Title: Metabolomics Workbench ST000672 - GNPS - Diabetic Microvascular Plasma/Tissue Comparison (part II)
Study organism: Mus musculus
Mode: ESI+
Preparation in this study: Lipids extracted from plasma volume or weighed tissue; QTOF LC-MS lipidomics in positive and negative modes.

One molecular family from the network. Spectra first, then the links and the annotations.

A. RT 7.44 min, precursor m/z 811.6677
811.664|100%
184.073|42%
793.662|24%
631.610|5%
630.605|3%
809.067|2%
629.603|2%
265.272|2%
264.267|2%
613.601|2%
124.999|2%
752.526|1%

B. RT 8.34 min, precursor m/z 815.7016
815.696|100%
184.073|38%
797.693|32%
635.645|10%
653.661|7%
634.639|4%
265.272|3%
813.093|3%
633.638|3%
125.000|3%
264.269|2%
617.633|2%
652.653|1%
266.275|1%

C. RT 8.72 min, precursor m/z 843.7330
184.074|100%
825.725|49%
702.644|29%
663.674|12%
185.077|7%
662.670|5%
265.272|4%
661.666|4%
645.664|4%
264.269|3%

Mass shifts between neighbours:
C vs B: delta m/z 28.031, +C2H4
C vs A: delta m/z 32.065, +C2H8

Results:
C: SM 44:1;O2, C49H99N2O6P, [M+H]+; sphingomyelin by its class-specific fragments.
B: Assigned ions: 797.693 C47H94N2O5P+, 184.073 C5H15NO4P+. sphingomyelin; SM 42:1;O2; C47H95N2O6P; [M+H]+.
A: Fragments are those of a sphingomyelin. Mass fits SM 42:3;O2, C47H91N2O6P, as [M+H]+.
